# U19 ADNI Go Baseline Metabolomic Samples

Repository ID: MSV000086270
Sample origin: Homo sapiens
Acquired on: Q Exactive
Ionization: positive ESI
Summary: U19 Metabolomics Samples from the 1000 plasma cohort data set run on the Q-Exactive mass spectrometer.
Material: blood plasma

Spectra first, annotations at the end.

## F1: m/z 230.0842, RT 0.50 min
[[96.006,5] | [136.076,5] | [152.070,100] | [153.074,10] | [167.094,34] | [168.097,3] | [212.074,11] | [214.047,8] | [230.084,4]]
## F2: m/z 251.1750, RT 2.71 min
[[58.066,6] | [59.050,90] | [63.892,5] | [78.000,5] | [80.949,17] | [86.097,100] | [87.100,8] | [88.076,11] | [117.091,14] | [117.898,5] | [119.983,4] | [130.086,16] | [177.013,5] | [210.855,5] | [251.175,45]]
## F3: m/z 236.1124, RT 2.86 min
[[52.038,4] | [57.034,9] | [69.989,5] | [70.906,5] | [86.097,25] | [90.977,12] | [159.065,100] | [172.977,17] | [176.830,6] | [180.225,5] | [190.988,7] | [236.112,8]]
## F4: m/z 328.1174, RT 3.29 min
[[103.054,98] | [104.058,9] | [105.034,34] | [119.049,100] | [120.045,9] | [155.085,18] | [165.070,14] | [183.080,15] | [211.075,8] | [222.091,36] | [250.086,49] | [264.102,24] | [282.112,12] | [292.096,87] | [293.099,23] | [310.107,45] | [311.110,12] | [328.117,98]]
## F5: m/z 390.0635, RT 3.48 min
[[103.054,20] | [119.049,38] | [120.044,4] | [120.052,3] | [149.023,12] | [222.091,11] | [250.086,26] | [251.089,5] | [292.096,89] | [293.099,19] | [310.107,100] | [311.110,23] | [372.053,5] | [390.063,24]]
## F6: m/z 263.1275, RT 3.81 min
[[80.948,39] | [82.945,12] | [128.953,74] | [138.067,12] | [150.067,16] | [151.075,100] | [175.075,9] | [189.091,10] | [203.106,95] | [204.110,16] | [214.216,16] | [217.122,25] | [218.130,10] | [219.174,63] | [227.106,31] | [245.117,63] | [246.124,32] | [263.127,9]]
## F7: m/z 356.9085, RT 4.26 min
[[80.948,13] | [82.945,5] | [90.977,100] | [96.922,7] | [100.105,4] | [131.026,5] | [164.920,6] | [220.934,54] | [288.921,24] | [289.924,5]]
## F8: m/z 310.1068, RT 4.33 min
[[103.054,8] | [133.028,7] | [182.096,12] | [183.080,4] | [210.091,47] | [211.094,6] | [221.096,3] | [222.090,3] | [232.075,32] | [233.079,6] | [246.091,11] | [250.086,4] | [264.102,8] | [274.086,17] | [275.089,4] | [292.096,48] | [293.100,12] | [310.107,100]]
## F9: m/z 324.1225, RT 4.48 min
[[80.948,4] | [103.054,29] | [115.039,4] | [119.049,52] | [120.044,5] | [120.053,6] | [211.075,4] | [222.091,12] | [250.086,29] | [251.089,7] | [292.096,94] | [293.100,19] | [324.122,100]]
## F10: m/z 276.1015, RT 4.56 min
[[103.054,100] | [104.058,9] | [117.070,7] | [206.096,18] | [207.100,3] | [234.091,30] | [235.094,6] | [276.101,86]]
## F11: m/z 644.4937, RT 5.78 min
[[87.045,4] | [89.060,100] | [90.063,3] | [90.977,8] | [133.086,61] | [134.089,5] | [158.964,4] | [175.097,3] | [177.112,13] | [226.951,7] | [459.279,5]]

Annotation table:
F1 (230.0842): C10H16NO3S+; most likely C10H15NO3S as [M+H]+. No structure assigned. Likely class: Pyridines and derivatives. (p = 0.89).
Assigned peaks: 136.076: C8H10NO+ (loss of C2H6O2S) | 152.070: C8H10NO2+ (loss of C2H6OS) | 167.094: C9H13NO2+• | 212.074: C10H14NO2S+ (loss of H2O) | 230.084: C10H16NO3S+ (precursor)
F2 (251.1750): The ion is C14H23N2O2+.
Ranked candidates for C14H22N2O2 [M+H]+: Lidocaine-N-Oxide, CC[N+]([O-])(CC)CC(=O)Nc1c(C)cccc1C (13%) | not listed (87%)
Assigned peaks: 58.066: C3H8N+ | 59.050: C3H7O+ | 86.097: C5H12N+ | 88.076: C4H10NO+ | 117.091: C6H13O2+ | 130.086: C6H12NO2+ | 251.175: C14H23N2O2+ (precursor)
F3 (236.1124): The ion is C9H18NO6+. (p = 1.00).
Assigned peaks: 57.034: C3H5O+ | 159.065: C7H11O4+ (loss of C2H7NO2) | 236.112: C9H18NO6+ (precursor)
F4 (328.1174): C18H18NO5+; most likely C18H17NO5 as [M+H]+. No structure assigned. (p = 0.82).
Assigned peaks: 103.054: C8H7+ | 105.034: C7H5O+ | 119.049: C8H7O+ | 120.045: C7H6NO+ | 155.085: C12H11+ | 165.070: C13H9+ | 183.080: C13H11O+ | 211.075: C14H11O2+ | 222.091: C15H12NO+ | 250.086: C16H12NO2+ (loss of C2H6O3) | 264.102: C17H14NO2+ (loss of CH2O2 + H2O) | 282.112: C17H16NO3+ (loss of CH2O2) | 292.096: C18H14NO3+ (loss of 2 H2O) | 310.107: C18H16NO4+ (loss of H2O) | 328.117: C18H18NO5+ (precursor)
F5 (390.0635): Ion C18H16NO7S+; neutral C18H15NO7S, RDBE 12; structure open.
Assigned peaks: 103.054: C8H7+ | 119.049: C8H7O+ | 149.023: C8H5O3+ | 222.091: C15H12NO+ | 250.086: C16H12NO2+ | 292.096: C18H14NO3+ (loss of H2O4S) | 310.107: C18H16NO4+ (loss of SO3) | 372.053: C18H14NO6S+ (loss of H2O) | 390.063: C18H16NO7S+ (precursor)
F6 (263.1275): The ion is C15H19O4+. (p = 1.00).
Assigned peaks: 138.067: C8H10O2+• | 150.067: C9H10O2+• | 151.075: C9H11O2+ | 175.075: C11H11O2+ (loss of C4H8O2) | 189.091: C12H13O2+ (loss of C3H6O2) | 203.106: C13H15O2+ (loss of C2H4O2) | 217.122: C14H17O2+ (loss of CH2O2) | 218.130: C14H18O2+• | 227.106: C15H15O2+ (loss of 2 H2O) | 245.117: C15H17O3+ (loss of H2O) | 263.127: C15H19O4+ (precursor)
F7 (356.9085): No annotation.
F8 (310.1068): C18H16NO4+; most likely C18H15NO4 as [M+H]+. No structure assigned. (p = 0.92).
Assigned peaks: 103.054: C8H7+ | 133.028: C8H5O2+ | 182.096: C13H12N+ | 183.080: C13H11O+ | 210.091: C14H12NO+ | 221.096: C16H13O+ (loss of C2H3NO3) | 222.090: C15H12NO+ (loss of C3H4O3) | 232.075: C16H10NO+ (loss of C2H6O3) | 246.091: C17H12NO+ (loss of CH2O2 + H2O) | 250.086: C16H12NO2+ (loss of C2H4O2) | 264.102: C17H14NO2+ (loss of CH2O2) | 274.086: C18H12NO2+ (loss of 2 H2O) | 292.096: C18H14NO3+ (loss of H2O) | 310.107: C18H16NO4+ (precursor)
F9 (324.1225): The ion is C19H18NO4+. Likely class: Azoles. (p = 0.99).
Assigned peaks: 103.054: C8H7+ | 119.049: C8H7O+ | 120.044: C7H6NO+ | 211.075: C14H11O2+ | 222.091: C15H12NO+ | 250.086: C16H12NO2+ (loss of C3H6O2) | 292.096: C18H14NO3+ (loss of CH4O) | 324.122: C19H18NO4+ (precursor)
F10 (276.1015): C18H15NO3, seen as [M+H-H2O]+; assigned to oxaprozin, O=C(O)CCc1nc(-c2ccccc2)c(-c2ccccc2)o1. Likely class: Azoles.
Ranked candidates for C18H15NO3 [M+H-H2O]+: oxaprozin, O=C(O)CCc1nc(-c2ccccc2)c(-c2ccccc2)o1 (90%) | not listed (10%)
Assigned peaks: 103.054: C8H7+ | 117.070: C9H9+ | 206.096: C15H12N+ (loss of C3H2O2) | 234.091: C16H12NO+ (loss of C2H2O) | 276.101: C18H14NO2+ (precursor)
F11 (644.4937): C32H70NO11+; most likely C32H66O11 as [M+NH4]+. No structure assigned. Likely class: Organooxygen compounds. (p = 0.88).
Ranked candidates for C32H66O11 [M+NH4]+: CCCCCCCCCCCCOCCOCCOCCOCCOCCOCCOCCOCCOCCOCCO (37%) | CC(C)CC(C)CC(CC(C)C)OCCOCCOCCOCCOCCOCCOCCOCCOCCOCCO (6%) | CCCCCCCCCCC(C)OCCOCCOCCOCCOCCOCCOCCOCCOCCOCCO (in silico) (4%) | not listed (53%)
Assigned peaks: 87.045: C4H7O2+ | 89.060: C4H9O2+ | 133.086: C6H13O3+ | 177.112: C8H17O4+ | 459.279: C20H43O11+
